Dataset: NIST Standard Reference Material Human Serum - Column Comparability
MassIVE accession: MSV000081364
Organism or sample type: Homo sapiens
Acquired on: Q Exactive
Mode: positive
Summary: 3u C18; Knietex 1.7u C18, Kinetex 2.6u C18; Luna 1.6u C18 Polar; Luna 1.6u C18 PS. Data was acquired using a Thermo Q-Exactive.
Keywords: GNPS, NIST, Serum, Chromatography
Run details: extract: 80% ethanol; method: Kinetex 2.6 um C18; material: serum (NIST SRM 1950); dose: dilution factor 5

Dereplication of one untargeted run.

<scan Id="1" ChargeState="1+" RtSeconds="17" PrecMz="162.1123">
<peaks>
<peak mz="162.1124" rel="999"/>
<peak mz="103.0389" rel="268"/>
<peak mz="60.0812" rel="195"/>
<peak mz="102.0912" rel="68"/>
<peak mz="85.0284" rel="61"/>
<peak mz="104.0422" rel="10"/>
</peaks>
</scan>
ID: Ion formula C7H16NO3+; adduct and structure open. (p = 1.00).
Peak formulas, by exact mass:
  m/z 162.1124 C7H16NO3+ (precursor)
  m/z 103.0389 C4H7O3+ loss of C3H9N
  m/z 102.0912 C5H12NO+ loss of C2H4O2
  m/z 85.0284 C4H5O2+ loss of C3H11NO
  m/z 60.0812 C3H10N+ loss of C4H6O3

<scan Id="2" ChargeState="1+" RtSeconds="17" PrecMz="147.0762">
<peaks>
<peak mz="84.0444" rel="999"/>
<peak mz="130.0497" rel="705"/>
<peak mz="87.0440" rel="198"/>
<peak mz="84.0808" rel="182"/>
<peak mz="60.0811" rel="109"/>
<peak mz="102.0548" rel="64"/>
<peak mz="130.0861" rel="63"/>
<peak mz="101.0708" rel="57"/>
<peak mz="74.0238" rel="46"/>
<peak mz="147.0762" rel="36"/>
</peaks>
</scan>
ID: Level 2: Glutamine | C5H10N2O3 | [M+H]+ | NC(=O)CCC(N)C(=O)O No standard was run, so an isomer is possible.
Peak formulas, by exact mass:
  m/z 147.0762 C5H11N2O3+ (precursor)
  m/z 130.0497 C5H8NO3+ loss of NH3
  m/z 102.0548 C4H8NO2+ loss of CH3NO
  m/z 101.0708 C4H9N2O+ loss of CH2O2
  m/z 84.0444 C4H6NO+ loss of CH5NO2

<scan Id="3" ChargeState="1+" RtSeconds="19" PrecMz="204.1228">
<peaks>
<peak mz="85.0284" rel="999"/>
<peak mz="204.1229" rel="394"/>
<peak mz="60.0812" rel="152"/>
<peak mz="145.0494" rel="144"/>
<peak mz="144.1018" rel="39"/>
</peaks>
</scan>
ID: Ion formula C9H18NO4+; adduct and structure open. Likely class: Carboxylic acids and derivatives. (p = 1.00).
Peak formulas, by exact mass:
  m/z 204.1229 C9H18NO4+ (precursor)
  m/z 145.0494 C6H9O4+ loss of C3H9N
  m/z 85.0284 C4H5O2+ loss of C5H13NO2
  m/z 60.0812 C3H10N+ loss of C6H8O4

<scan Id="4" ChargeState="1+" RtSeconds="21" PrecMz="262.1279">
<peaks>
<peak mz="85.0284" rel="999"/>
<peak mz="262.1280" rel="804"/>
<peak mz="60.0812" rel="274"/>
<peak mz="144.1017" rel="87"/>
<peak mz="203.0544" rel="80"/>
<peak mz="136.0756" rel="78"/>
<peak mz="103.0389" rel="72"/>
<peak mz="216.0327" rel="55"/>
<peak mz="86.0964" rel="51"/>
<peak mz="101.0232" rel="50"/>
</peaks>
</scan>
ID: C11H19NO6, seen as [M+H]+: CAR 4:1;O2. Only the carbons, unsaturation and extra oxygens of the chain are known.
Peak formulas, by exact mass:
  m/z 262.1280 C11H20NO6+ (precursor)
  m/z 203.0544 C8H11O6+ loss of C3H9N
  m/z 144.1017 C7H14NO2+ loss of C4H6O4
  m/z 103.0389 C4H7O3+ loss of C7H13NO3
  m/z 101.0232 C4H5O3+ loss of C7H15NO3
  m/z 85.0284 C4H5O2+ loss of C7H15NO4
  m/z 60.0812 C3H10N+

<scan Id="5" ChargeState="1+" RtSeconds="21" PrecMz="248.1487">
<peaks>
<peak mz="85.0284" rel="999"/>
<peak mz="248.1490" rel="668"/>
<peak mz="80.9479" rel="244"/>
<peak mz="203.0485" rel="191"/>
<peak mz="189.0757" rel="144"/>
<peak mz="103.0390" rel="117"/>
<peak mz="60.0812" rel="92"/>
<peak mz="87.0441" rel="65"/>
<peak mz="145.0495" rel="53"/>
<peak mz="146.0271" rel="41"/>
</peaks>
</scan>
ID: CAR 4:0;O, C11H21NO5, [M+H]+; acylcarnitine by its class-specific fragments. Only the carbons, unsaturation and extra oxygens of the chain are known.
Peak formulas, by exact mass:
  m/z 248.1490 C11H22NO5+ (precursor)
  m/z 189.0757 C8H13O5+ loss of C3H9N
  m/z 145.0495 C6H9O4+ loss of C5H13NO
  m/z 103.0390 C4H7O3+ loss of C7H15NO2
  m/z 87.0441 C4H7O2+ loss of C7H15NO3
  m/z 85.0284 C4H5O2+ loss of C7H17NO3
  m/z 60.0812 C3H10N+ loss of C8H12O5

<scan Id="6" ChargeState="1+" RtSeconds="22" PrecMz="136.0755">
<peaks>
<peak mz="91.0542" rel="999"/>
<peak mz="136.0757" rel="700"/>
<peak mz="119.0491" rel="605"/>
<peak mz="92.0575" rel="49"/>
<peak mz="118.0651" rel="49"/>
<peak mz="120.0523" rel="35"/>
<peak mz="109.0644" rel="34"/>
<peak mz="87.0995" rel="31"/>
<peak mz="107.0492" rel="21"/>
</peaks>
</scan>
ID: Ion formula C8H10NO+; adduct and structure open. May be an in-source fragment. (p = 1.00).
Peak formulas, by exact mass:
  m/z 136.0757 C8H10NO+ (precursor)
  m/z 119.0491 C8H7O+ loss of NH3
  m/z 118.0651 C8H8N+ loss of H2O
  m/z 91.0542 C7H7+ loss of CH3NO

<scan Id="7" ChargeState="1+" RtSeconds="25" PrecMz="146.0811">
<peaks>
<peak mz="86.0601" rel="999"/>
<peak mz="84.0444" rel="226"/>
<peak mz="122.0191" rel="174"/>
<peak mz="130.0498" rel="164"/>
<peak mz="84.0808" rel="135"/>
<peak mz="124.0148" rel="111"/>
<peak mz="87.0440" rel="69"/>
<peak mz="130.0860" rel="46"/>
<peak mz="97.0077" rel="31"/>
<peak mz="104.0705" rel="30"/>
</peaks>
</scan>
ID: Formula C6H11NO3, ion [M+H]+. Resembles 4-acetamidobutanoate (O=C(O)CCCNC(C)=O) but not peak for peak; possibly an isomer.
Peak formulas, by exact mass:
  m/z 104.0705 C4H10NO2+ loss of C2H2O
  m/z 87.0440 C4H7O2+ loss of C2H5NO
  m/z 86.0601 C4H8NO+ loss of C2H4O2
  m/z 84.0808 C5H10N+ loss of CH2O3

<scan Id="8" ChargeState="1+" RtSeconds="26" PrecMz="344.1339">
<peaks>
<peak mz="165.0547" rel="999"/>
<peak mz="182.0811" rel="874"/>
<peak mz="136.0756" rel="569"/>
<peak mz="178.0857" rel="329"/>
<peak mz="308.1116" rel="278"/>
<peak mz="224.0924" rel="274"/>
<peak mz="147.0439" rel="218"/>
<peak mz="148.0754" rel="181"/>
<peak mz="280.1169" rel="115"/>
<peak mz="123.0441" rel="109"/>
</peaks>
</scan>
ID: Ion formula C15H22NO8+; adduct and structure open. (p = 1.00).
Peak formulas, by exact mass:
  m/z 308.1116 C15H18NO6+ loss of 2 H2O
  m/z 280.1169 C14H18NO5+ loss of CH2O2 + H2O
  m/z 224.0924 C11H14NO4+ loss of C4H8O4
  m/z 182.0811 C9H12NO3+ loss of C6H10O5
  m/z 178.0857 C10H12NO2+ loss of C5H10O6
  m/z 165.0547 C9H9O3+ loss of C6H13NO5
  m/z 148.0754 C9H10NO+ loss of C6H12O7
  m/z 147.0439 C9H7O2+ loss of C6H15NO6
  m/z 136.0756 C8H10NO+
  m/z 123.0441 C7H7O2+

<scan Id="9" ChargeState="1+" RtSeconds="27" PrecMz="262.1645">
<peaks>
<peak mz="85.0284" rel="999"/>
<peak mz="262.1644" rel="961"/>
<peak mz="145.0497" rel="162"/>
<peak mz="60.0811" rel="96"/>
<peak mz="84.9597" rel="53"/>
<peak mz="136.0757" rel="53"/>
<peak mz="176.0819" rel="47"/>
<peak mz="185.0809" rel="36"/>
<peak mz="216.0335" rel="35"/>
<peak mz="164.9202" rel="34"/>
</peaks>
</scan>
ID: [M+H]+ of CAR 5:0;O, C12H23NO5 (rule-based lipid annotation).
Peak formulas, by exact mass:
  m/z 262.1644 C12H24NO5+ (precursor)
  m/z 145.0497 C6H9O4+ loss of C6H15NO
  m/z 136.0757 C8H10NO+ loss of C4H14O4
  m/z 85.0284 C4H5O2+ loss of C8H19NO3
  m/z 60.0811 C3H10N+

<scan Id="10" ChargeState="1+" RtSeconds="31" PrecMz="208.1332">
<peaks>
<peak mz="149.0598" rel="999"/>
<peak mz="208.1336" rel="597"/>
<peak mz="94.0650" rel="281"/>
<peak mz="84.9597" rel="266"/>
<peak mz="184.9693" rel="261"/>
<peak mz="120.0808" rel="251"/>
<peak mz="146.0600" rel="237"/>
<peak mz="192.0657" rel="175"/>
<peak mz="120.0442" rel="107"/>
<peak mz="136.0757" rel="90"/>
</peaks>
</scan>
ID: Ion formula C12H18NO2+; adduct and structure open. (p = 0.98).
Peak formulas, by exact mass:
  m/z 208.1336 C12H18NO2+ (precursor)
  m/z 149.0598 C9H9O2+ loss of C3H9N
  m/z 146.0600 C9H8NO+ loss of C3H10O
  m/z 136.0757 C8H10NO+ loss of C4H8O
  m/z 120.0808 C8H10N+ loss of C4H8O2
  m/z 120.0442 C7H6NO+ loss of C5H12O
  m/z 94.0650 C6H8N+ loss of C6H10O2

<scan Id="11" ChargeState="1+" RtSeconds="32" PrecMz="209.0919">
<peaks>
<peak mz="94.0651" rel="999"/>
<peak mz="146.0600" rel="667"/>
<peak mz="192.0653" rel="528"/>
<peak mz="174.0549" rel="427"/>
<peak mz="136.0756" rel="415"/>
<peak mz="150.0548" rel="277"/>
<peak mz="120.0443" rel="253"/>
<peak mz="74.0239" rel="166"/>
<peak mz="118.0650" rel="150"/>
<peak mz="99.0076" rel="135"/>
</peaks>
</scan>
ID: Neutral formula C10H12N2O3 ([M+H]+); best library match Kynurenine, SMILES Nc1ccccc1C(=O)CC(N)C(=O)O. No standard was run, so an isomer is possible.
Peak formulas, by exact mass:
  m/z 192.0653 C10H10NO3+ loss of NH3
  m/z 174.0549 C10H8NO2+ loss of H2O + NH3
  m/z 150.0548 C8H8NO2+ loss of C2H5NO
  m/z 146.0600 C9H8NO+ loss of CH5NO2
  m/z 136.0756 C8H10NO+ (*CC(=O)c1ccccc1N)
  m/z 120.0443 C7H6NO+ (*C(=O)c1ccccc1N)
  m/z 118.0650 C8H8N+ loss of C2H5NO3
  m/z 99.0076 C4H3O3+ loss of C6H10N2
  m/z 94.0651 C6H8N+ (*c1ccccc1N)
  m/z 74.0239 C2H4NO2+ loss of C8H9NO

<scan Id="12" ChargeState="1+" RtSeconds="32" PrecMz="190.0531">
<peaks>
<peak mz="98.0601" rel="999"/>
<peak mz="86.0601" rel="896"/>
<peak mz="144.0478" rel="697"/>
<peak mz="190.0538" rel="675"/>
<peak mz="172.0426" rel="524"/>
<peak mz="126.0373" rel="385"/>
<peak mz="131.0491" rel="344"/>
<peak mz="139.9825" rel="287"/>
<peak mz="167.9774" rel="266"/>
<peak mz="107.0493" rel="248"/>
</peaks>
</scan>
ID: Ion formula C7H12NO3S+; adduct and structure open. (p = 0.99).
Peak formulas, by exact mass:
  m/z 190.0538 C7H12NO3S+ (precursor)
  m/z 172.0426 C7H10NO2S+ loss of H2O
  m/z 144.0478 C6H10NOS+ loss of CH2O2
  m/z 126.0373 C6H8NS+ loss of CH2O2 + H2O
  m/z 107.0493 C7H7O+ loss of H5NO2S
  m/z 98.0601 C5H8NO+ loss of C2H4O2S
  m/z 86.0601 C4H8NO+ loss of C3H4O2S

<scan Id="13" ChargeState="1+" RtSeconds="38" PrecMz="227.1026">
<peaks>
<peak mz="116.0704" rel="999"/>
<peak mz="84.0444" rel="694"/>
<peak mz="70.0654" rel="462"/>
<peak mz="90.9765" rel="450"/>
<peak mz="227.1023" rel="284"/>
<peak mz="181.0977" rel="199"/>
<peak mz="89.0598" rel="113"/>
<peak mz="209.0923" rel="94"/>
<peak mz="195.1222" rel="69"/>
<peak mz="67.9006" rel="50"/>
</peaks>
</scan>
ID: Neutral formula C10H14N2O4 ([M+H]+); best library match PyroGlu-Pro, SMILES C1CC(C(=O)N2CCCC2C(=O)O)NC1=O. Isomers are not excluded.
Peak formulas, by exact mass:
  m/z 227.1023 C10H15N2O4+ (precursor)
  m/z 209.0923 C10H13N2O3+ loss of H2O
  m/z 181.0977 C9H13N2O2+ loss of CH2O2
  m/z 116.0704 C5H10NO2+ loss of C5H5NO2
  m/z 84.0444 C4H6NO+ (*C1CCC(=O)N1)
  m/z 70.0654 C4H8N+ pyrrolinium (proline/pyrrolidine immonium)

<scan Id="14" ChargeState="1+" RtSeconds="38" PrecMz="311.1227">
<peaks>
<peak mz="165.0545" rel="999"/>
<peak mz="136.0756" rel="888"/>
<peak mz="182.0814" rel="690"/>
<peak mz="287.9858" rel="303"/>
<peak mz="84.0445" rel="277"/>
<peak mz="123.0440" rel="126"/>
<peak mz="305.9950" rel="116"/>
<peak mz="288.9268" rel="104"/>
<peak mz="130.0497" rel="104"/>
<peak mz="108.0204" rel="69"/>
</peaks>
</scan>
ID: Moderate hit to Glutamyltyrosine, c1(O)ccc(CC(NC(=O)CCC(N)C(=O)O)C(=O)O)cc1; C14H18N2O6 as [M+H]+. The formula is firmer than the structure.
Peak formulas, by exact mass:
  m/z 182.0814 C9H12NO3+ loss of C5H7NO3
  m/z 165.0545 C9H9O3+ loss of C5H10N2O3
  m/z 136.0756 C8H10NO+ loss of C6H9NO5
  m/z 130.0497 C5H8NO3+ loss of C9H11NO3
  m/z 123.0440 C7H7O2+ loss of C7H12N2O4
  m/z 84.0445 C4H6NO+

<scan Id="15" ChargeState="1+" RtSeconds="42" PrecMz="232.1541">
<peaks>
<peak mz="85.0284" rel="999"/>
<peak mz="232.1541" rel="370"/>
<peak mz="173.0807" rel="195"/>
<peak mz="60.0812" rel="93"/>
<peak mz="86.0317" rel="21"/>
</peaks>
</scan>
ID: [M+H]+ of CAR 4:0, C11H21NO4 (rule-based lipid annotation). The spectrum gives chain length, not branching or attachment site.
Peak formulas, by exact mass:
  m/z 232.1541 C11H22NO4+ (precursor)
  m/z 173.0807 C8H13O4+ loss of C3H9N
  m/z 85.0284 C4H5O2+ loss of C7H17NO2
  m/z 60.0812 C3H10N+ loss of C8H12O4

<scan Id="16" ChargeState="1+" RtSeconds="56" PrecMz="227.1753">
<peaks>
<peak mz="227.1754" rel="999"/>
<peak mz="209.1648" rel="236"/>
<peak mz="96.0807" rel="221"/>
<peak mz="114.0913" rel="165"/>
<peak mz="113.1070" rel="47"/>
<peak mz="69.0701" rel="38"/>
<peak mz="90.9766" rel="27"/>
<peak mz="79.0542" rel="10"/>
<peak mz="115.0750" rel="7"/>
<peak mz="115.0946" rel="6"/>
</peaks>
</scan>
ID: Ion formula C12H23N2O2+; adduct and structure open. (p = 0.99).
Peak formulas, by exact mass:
  m/z 227.1754 C12H23N2O2+ (precursor)
  m/z 209.1648 C12H21N2O+ loss of H2O
  m/z 114.0913 C6H12NO+ loss of C6H11NO
  m/z 113.1070 C6H13N2+ loss of C6H10O2
  m/z 96.0807 C6H10N+ loss of C6H13NO2
  m/z 79.0542 C6H7+ loss of C6H16N2O2
  m/z 69.0701 C5H9+ loss of C7H14N2O2

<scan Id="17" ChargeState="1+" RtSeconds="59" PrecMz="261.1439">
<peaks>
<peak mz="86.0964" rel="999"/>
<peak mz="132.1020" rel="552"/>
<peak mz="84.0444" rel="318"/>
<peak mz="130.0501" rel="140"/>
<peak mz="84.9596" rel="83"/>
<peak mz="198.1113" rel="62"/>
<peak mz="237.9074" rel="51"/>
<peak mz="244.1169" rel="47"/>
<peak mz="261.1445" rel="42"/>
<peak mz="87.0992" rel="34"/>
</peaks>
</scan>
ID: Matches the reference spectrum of gamma-Glutamylleucine. Formula C11H20N2O5, ion [M+H]+, structure CC(C)CC(NC(=O)CCC(N)C(=O)O)C(=O)O. Regioisomers cannot be ruled out by MS2.
Peak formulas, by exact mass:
  m/z 261.1445 C11H21N2O5+ (precursor)
  m/z 244.1169 C11H18NO5+ loss of NH3
  m/z 132.1020 C6H14NO2+ loss of C5H7NO3
  m/z 130.0501 C5H8NO3+ loss of C6H13NO2
  m/z 86.0964 C5H12N+ loss of C6H9NO5
  m/z 84.0444 C4H6NO+ loss of C7H15NO4

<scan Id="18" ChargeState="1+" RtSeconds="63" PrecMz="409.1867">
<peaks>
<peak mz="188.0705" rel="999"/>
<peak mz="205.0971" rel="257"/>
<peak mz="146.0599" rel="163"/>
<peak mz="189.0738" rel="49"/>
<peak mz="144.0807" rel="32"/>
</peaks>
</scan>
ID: Ion formula C22H25N4O4+; adduct and structure open. (p = 0.99).
Chance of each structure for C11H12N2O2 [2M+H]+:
  Tryptophan, NC(Cc1c[nH]c2ccccc12)C(=O)O: 0.30
  none of these: 0.70
Peak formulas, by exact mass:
  m/z 205.0971 C11H13N2O2+
  m/z 188.0705 C11H10NO2+
  m/z 146.0599 C9H8NO+

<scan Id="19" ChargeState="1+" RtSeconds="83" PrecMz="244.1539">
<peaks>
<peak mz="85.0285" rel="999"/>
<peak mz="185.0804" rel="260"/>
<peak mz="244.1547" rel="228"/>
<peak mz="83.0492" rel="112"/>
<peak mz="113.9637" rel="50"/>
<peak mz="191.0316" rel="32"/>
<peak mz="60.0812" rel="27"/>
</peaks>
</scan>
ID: Level 3: CAR 5:1 | C12H21NO4 | [M+H]+. The chain is known only by its carbons and double bonds.
Peak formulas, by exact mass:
  m/z 244.1547 C12H22NO4+ (precursor)
  m/z 185.0804 C9H13O4+ loss of C3H9N
  m/z 85.0285 C4H5O2+ loss of C8H17NO2
  m/z 83.0492 C5H7O+ loss of C7H15NO3

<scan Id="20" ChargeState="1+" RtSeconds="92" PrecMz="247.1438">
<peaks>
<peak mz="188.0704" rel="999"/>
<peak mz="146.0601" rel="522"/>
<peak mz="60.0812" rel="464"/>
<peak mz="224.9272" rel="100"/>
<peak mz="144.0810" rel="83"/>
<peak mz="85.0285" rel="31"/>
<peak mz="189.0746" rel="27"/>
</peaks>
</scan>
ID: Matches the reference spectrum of Hypaphorine. Formula C14H18N2O2, ion [M+H]+, structure C[N+](C)(C)C(Cc1c[nH]c2ccccc12)C(=O)[O-].
Peak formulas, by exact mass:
  m/z 188.0704 C11H10NO2+ loss of C3H9N
  m/z 146.0601 C9H8NO+ loss of C5H11NO
  m/z 144.0810 C10H10N+ loss of C4H9NO2
  m/z 60.0812 C3H10N+ protonated trimethylamine

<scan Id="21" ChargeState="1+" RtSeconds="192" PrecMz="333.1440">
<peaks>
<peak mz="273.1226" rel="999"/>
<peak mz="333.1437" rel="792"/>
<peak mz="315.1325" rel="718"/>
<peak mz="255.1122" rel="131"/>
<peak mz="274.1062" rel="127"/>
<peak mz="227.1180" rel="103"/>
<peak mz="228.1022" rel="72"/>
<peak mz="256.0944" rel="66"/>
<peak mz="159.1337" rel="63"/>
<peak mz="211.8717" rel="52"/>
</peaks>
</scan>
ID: Ion formula C17H21N2O5+; adduct and structure open. (p = 0.99).
Chance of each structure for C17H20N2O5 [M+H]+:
  CC1=C(CCC(=O)O)C(=O)NC1=Cc1[nH]cc(CCC(=O)O)c1C (in silico): 0.06
  CCC1=C(C)C(=O)NC1=Cc1[nH]c(C(=O)O)c(CCC(=O)O)c1C: 0.05
  none of these: 0.89
Peak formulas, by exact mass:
  m/z 333.1437 C17H21N2O5+ (precursor)
  m/z 315.1325 C17H19N2O4+ loss of H2O
  m/z 274.1062 C15H16NO4+ loss of C2H5NO
  m/z 273.1226 C15H17N2O3+ loss of C2H4O2
  m/z 255.1122 C15H15N2O2+ loss of C2H6O3
  m/z 228.1022 C14H14NO2+ loss of C3H7NO3
  m/z 227.1180 C14H15N2O+ loss of C3H6O4

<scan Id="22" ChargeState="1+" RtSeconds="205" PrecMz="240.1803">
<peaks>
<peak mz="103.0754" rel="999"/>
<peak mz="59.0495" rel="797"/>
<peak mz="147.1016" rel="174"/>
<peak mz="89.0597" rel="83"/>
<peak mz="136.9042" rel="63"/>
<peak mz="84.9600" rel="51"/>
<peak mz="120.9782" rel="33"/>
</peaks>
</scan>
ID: Best structure, with high confidence: Tetraglyme, COCCOCCOCCOCCOC (C10H22O5, [M+NH4]+). (p = 0.98).
Chance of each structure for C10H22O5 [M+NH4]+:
  Tetraglyme, COCCOCCOCCOCCOC: 0.98
  none of these: 0.02
Peak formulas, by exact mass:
  m/z 147.1016 C7H15O3+ (*CCOCCOCCOC)
  m/z 103.0754 C5H11O2+ (*CCOCCOC)
  m/z 89.0597 C4H9O2+ (*COCCOC)
  m/z 59.0495 C3H7O+ loss of C7H19NO4

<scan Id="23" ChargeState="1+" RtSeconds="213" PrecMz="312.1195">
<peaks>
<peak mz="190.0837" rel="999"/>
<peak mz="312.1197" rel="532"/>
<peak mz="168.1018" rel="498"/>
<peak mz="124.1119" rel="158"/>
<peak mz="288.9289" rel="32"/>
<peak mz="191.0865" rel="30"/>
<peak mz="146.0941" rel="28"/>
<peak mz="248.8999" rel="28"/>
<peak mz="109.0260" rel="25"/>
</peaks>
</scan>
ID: Best structure, with high confidence: Benzoylecgonine, CN1C2CCC1C(C(=O)O)C(OC(=O)c1ccccc1)C2 (C16H19NO4, [M+Na]+). (p = 0.93).
Chance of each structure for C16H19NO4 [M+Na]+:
  Benzoylecgonine, CN1C2CCC1C(C(=O)O)C(OC(=O)c1ccccc1)C2: 0.93
  none of these: 0.07
Peak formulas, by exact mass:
  m/z 312.1197 C16H19NNaO4+ (precursor)
  m/z 190.0837 C9H13NNaO2+ loss of C7H6O2
  m/z 168.1018 C9H14NO2+ (*C1CC2CCC(C1C(=O)O)N2C)
  m/z 124.1119 C8H14N+ loss of C8H5NaO4

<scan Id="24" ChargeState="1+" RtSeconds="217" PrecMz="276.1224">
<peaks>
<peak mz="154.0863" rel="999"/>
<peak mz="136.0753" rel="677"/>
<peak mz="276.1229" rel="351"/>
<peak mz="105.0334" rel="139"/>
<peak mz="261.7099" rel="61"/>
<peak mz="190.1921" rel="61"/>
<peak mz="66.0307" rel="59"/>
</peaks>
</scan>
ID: C15H18NO4+; most likely C15H17NO4 as [M+H]+. No structure assigned. (p = 0.97).
Chance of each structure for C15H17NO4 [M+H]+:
  3-benzoyloxy-8-azabicyclo[3.2.1]octane-2-carboxylic acid, O=C(OC1CC2CCC(N2)C1C(=O)O)c1ccccc1: 0.44
  none of these: 0.56
Peak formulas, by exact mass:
  m/z 276.1229 C15H18NO4+ (precursor)
  m/z 154.0863 C8H12NO2+ loss of C7H6O2
  m/z 136.0753 C8H10NO+ loss of C7H8O3
  m/z 105.0334 C7H5O+ loss of C8H13NO3

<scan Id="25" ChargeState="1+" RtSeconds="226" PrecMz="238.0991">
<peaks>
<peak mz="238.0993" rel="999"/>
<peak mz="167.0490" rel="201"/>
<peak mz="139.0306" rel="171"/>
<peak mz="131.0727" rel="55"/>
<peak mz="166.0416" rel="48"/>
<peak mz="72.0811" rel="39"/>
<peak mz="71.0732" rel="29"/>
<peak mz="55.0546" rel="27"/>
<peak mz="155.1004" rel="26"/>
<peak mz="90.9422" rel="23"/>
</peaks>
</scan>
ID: Ion formula C13H17ClNO+; adduct and structure open. Likely class: Oxazinanes. (p = 1.00).
Peak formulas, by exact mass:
  m/z 238.0993 C13H17ClNO+ (precursor)
  m/z 167.0490 C9H10ClN+•
  m/z 166.0416 C9H9ClN+ loss of C4H8O
  m/z 139.0306 C8H8Cl+ loss of C5H9NO
  m/z 131.0727 C9H9N+•
  m/z 72.0811 C4H10N+ loss of C9H7ClO
  m/z 55.0546 C4H7+ loss of C9H10ClNO

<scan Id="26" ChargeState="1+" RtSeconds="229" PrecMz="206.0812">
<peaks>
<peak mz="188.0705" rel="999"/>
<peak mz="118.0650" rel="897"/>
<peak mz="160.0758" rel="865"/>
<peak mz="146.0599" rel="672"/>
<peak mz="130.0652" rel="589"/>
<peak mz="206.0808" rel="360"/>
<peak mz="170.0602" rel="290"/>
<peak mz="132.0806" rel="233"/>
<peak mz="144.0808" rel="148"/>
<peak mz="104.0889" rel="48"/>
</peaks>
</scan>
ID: Neutral formula C11H11NO3 ([M+H]+); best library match Indolelactic acid, SMILES O=C(O)C(O)Cc1c[nH]c2ccccc12.
Peak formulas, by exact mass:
  m/z 206.0808 C11H12NO3+ (precursor)
  m/z 188.0705 C11H10NO2+ loss of H2O
  m/z 170.0602 C11H8NO+ loss of 2 H2O
  m/z 160.0758 C10H10NO+ loss of CH2O2
  m/z 146.0599 C9H8NO+ loss of C2H4O2
  m/z 144.0808 C10H10N+ loss of CH2O3
  m/z 132.0806 C9H10N+ (*Cc1c[nH]c2ccccc12)
  m/z 130.0652 C9H8N+ indolylmethyl (quinolinium)
  m/z 118.0650 C8H8N+ (*c1c[nH]c2ccccc12)

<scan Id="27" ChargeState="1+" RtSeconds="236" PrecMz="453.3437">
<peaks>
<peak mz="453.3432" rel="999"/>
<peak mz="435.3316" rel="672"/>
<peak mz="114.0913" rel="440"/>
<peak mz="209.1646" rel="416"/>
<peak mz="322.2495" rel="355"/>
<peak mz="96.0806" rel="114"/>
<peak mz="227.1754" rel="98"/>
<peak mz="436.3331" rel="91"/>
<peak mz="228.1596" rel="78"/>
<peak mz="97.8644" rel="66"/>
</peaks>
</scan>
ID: Ion formula C24H45N4O4+; adduct and structure open. (p = 0.99).
Peak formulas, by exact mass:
  m/z 453.3432 C24H45N4O4+ (precursor)
  m/z 435.3316 C24H43N4O3+ loss of H2O
  m/z 322.2495 C18H32N3O2+ loss of C6H13NO2
  m/z 228.1596 C12H22NO3+
  m/z 227.1754 C12H23N2O2+
  m/z 209.1646 C12H21N2O+
  m/z 114.0913 C6H12NO+
  m/z 96.0806 C6H10N+

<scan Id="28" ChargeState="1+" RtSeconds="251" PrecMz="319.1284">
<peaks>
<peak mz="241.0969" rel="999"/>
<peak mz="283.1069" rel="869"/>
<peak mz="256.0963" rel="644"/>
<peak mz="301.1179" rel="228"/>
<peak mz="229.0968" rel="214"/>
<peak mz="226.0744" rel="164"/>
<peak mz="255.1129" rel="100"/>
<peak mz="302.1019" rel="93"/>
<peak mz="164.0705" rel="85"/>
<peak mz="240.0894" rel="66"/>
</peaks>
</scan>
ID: C16H19N2O5+; most likely C16H18N2O5 as [M+H]+. No structure assigned. (p = 0.99).
Chance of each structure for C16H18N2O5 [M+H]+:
  C=CC1=C(C)C(=O)NC1(O)C=C1NC(=O)C(CCC(=O)O)=C1C: 0.19
  C=CC1=C(C)C(=O)NC1=CC1(O)NC(=O)C(CCC(=O)O)=C1C: 0.08
  C=CC1=C(C)C(O)(C=C2NC(=O)C(CCC(=O)O)=C2C)NC1=O: 0.06
  none of these: 0.67
Peak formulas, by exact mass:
  m/z 302.1019 C16H16NO5+ loss of NH3
  m/z 301.1179 C16H17N2O4+ loss of H2O
  m/z 283.1069 C16H15N2O3+ loss of 2 H2O
  m/z 256.0963 C15H14NO3+ loss of CH5NO2
  m/z 255.1129 C15H15N2O2+ loss of CH2O2 + H2O
  m/z 241.0969 C14H13N2O2+ loss of C2H6O3
  m/z 229.0968 C13H13N2O2+ loss of C3H6O3
  m/z 226.0744 C13H10N2O2+•
  m/z 164.0705 C9H10NO2+ loss of C7H9NO3

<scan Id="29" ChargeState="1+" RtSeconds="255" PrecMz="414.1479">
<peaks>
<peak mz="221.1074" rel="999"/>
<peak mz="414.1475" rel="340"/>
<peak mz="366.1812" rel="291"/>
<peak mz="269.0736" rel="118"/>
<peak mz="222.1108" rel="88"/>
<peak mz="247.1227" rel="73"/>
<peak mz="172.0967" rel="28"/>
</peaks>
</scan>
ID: C21H24N3O4S+; most likely C21H23N3O4S as [M+H]+. No structure assigned. (p = 0.98).
Chance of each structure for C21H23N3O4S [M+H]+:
  O=C(O)COCCN1CCN(C2=Nc3ccccc3S(=O)c3ccccc32)CC1 (in silico): 0.20
  none of these: 0.80
Peak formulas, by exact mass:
  m/z 414.1475 C21H24N3O4S+ (precursor)
  m/z 366.1812 C21H24N3O3+ loss of OS
  m/z 269.0736 C15H13N2OS+ loss of C6H11NO3
  m/z 247.1227 C17H15N2+ loss of C4H9NO4S
  m/z 221.1074 C15H13N2+ loss of C6H11NO4S

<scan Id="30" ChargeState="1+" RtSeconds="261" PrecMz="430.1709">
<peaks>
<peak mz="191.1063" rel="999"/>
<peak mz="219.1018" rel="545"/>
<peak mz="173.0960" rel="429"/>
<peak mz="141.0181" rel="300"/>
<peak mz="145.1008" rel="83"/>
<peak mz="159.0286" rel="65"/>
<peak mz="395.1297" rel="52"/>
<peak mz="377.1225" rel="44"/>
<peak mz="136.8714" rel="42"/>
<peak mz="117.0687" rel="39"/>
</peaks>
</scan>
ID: C19H28NO10+; most likely C19H24O10 as [M+NH4]+. No structure assigned. (p = 0.96).
Chance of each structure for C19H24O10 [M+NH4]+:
  CC(Cc1ccc(C(C)C(=O)OC2OC(C(=O)O)C(O)C(O)C2O)cc1)C(=O)O: 0.14
  CC(Cc1ccc(C(C)C(=O)O)cc1)C(=O)OC1OC(C(=O)O)C(O)C(O)C1O (in silico): 0.04
  none of these: 0.82
Peak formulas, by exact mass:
  m/z 377.1225 C19H21O8+ loss of 2 H2O + NH3
  m/z 219.1018 C13H15O3+
  m/z 191.1063 C12H15O2+
  m/z 173.0960 C12H13O+
  m/z 159.0286 C6H7O5+
  m/z 145.1008 C11H13+
  m/z 141.0181 C6H5O4+

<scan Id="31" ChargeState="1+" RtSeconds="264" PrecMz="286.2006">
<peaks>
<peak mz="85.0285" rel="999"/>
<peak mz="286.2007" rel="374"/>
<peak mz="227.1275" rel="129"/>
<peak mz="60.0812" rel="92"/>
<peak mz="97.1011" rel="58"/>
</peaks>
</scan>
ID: Ion formula C15H28NO4+; adduct and structure open. (p = 1.00).
Peak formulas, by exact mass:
  m/z 286.2007 C15H28NO4+ (precursor)
  m/z 227.1275 C12H19O4+ loss of C3H9N
  m/z 97.1011 C7H13+ loss of C8H15NO4
  m/z 85.0285 C4H5O2+
  m/z 60.0812 C3H10N+

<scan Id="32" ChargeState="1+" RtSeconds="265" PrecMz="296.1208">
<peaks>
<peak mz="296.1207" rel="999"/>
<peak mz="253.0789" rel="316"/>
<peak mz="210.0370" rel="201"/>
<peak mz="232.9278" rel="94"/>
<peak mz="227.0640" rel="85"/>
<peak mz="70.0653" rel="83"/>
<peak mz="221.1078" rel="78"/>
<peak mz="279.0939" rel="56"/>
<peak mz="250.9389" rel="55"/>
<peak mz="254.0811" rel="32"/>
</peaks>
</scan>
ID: [M+H]+ of C17H17N3S; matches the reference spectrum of c1ccc2c(c1)N=C(N1CCNCC1)c1ccccc1S2.
Peak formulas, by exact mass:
  m/z 296.1207 C17H18N3S+ (precursor)
  m/z 279.0939 C17H15N2S+ loss of NH3
  m/z 253.0789 C15H13N2S+ loss of C2H5N
  m/z 227.0640 C13H11N2S+ loss of C4H7N
  m/z 221.1078 C15H13N2+ loss of C2H5NS
  m/z 210.0370 C13H8NS+ (*C1=Nc2ccccc2Sc2ccccc21)
  m/z 70.0653 C4H8N+

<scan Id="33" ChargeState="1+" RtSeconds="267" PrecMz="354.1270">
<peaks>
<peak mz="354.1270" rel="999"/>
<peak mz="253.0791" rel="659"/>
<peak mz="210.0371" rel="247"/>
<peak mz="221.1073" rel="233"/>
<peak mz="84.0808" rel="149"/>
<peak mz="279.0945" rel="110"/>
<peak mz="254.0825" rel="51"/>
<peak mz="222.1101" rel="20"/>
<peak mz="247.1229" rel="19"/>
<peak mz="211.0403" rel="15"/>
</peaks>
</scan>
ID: C19H20N3O2S+; most likely C19H19N3O2S as [M+H]+. No structure assigned. (p = 0.99).
Chance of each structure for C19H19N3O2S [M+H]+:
  O=C(O)CN1CCN(C2=Nc3ccccc3Sc3ccccc32)CC1 (in silico): 0.20
  none of these: 0.80
Peak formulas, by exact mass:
  m/z 354.1270 C19H20N3O2S+ (precursor)
  m/z 279.0945 C17H15N2S+ loss of C2H5NO2
  m/z 253.0791 C15H13N2S+ loss of C4H7NO2
  m/z 221.1073 C15H13N2+ loss of C4H7NO2S
  m/z 210.0371 C13H8NS+ loss of C6H12N2O2
  m/z 84.0808 C5H10N+

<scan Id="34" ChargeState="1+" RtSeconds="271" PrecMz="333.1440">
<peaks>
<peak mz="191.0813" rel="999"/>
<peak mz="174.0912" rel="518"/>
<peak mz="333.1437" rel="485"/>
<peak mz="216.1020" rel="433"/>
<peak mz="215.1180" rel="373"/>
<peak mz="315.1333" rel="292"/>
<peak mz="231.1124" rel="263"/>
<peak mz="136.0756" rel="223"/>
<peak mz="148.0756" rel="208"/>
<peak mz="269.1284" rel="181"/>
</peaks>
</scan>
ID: C17H21N2O5+; most likely C17H20N2O5 as [M+H]+. No structure assigned. (p = 0.87).
Peak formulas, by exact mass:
  m/z 333.1437 C17H21N2O5+ (precursor)
  m/z 315.1333 C17H19N2O4+ loss of H2O
  m/z 269.1284 C16H17N2O2+ loss of CH2O2 + H2O
  m/z 231.1124 C13H15N2O2+ loss of C4H6O3
  m/z 216.1020 C13H14NO2+ loss of C4H7NO3
  m/z 215.1180 C13H15N2O+ loss of C4H6O4
  m/z 191.0813 C10H11N2O2+ loss of C7H10O3
  m/z 174.0912 C11H12NO+ loss of C6H9NO4
  m/z 148.0756 C9H10NO+ loss of C8H11NO4
  m/z 136.0756 C8H10NO+ loss of C9H11NO4

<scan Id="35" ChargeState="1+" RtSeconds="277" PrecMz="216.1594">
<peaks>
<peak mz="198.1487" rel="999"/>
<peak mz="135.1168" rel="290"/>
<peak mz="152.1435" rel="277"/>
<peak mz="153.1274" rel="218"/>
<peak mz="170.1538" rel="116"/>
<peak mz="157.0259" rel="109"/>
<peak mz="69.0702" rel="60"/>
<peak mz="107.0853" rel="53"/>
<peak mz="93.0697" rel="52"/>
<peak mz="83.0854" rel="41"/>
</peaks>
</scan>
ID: C11H22NO3+; most likely C11H21NO3 as [M+H]+. No structure assigned. (p = 0.96).
Chance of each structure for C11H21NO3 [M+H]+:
  11-amino-11-oxoundecanoic acid, NC(=O)CCCCCCCCCC(=O)O (in silico): 0.19
  11-amino-2-oxoundecanoic acid, NCCCCCCCCCC(=O)C(=O)O: 0.03
  none of these: 0.78
Peak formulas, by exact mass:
  m/z 198.1487 C11H20NO2+ loss of H2O
  m/z 170.1538 C10H20NO+ loss of CH2O2
  m/z 153.1274 C10H17O+ loss of CH5NO2
  m/z 152.1435 C10H18N+ loss of CH2O2 + H2O
  m/z 135.1168 C10H15+ loss of CH7NO3
  m/z 107.0853 C8H11+ loss of C3H11NO3
  m/z 93.0697 C7H9+ loss of C4H13NO3
  m/z 83.0854 C6H11+ loss of C5H11NO3
  m/z 69.0702 C5H9+ loss of C6H13NO3

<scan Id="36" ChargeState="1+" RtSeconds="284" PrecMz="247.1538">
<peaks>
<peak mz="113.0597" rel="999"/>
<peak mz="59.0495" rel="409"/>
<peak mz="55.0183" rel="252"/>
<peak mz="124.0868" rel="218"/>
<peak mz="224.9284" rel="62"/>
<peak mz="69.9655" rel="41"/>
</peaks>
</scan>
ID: C12H23O5+; most likely C12H22O5 as [M+H]+. No structure assigned. (p = 0.99).
Peak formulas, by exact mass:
  m/z 113.0597 C6H9O2+ loss of C6H14O3
  m/z 59.0495 C3H7O+ loss of C9H16O4
  m/z 55.0183 C3H3O+ loss of C9H20O4

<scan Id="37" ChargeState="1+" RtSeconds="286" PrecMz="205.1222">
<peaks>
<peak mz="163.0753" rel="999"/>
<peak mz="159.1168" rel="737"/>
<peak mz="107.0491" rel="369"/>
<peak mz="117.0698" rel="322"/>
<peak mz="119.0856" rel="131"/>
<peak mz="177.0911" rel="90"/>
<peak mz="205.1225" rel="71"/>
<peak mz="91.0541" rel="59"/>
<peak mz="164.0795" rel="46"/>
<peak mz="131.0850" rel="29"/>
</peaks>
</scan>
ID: Ion formula C13H17O2+; adduct and structure open. Likely class: Phenylpropanoic acids. (p = 1.00).
Peak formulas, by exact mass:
  m/z 205.1225 C13H17O2+ (precursor)
  m/z 177.0911 C11H13O2+ loss of C2H4
  m/z 163.0753 C10H11O2+ loss of C3H6
  m/z 159.1168 C12H15+ loss of CH2O2
  m/z 119.0856 C9H11+ loss of C4H6O2
  m/z 117.0698 C9H9+ loss of C4H8O2
  m/z 107.0491 C7H7O+ loss of C6H10O
  m/z 91.0541 C7H7+ loss of C6H10O2

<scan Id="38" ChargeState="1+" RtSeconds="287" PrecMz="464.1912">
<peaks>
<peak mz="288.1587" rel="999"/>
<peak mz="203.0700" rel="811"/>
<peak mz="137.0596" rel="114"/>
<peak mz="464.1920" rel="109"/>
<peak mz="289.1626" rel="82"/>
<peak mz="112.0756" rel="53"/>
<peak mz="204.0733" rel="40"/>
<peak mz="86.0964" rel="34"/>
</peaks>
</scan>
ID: C23H30NO9+; most likely C23H29NO9 as [M+H]+. No structure assigned. Likely class: Organooxygen compounds. (p = 0.99).
Chance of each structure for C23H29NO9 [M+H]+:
  COc1cc(C=CC=CC(=O)N2CCCCC2)ccc1OC1OC(C(=O)O)C(O)C(O)C1O (in silico): 0.21
  COc1ccc(C=CC=CC(=O)N2CCCCC2)cc1OC1OC(C(=O)O)C(O)C(O)C1O (in silico): 0.03
  none of these: 0.76
Peak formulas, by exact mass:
  m/z 464.1920 C23H30NO9+ (precursor)
  m/z 288.1587 C17H22NO3+ loss of C6H8O6
  m/z 203.0700 C12H11O3+
  m/z 137.0596 C8H9O2+
  m/z 112.0756 C6H10NO+
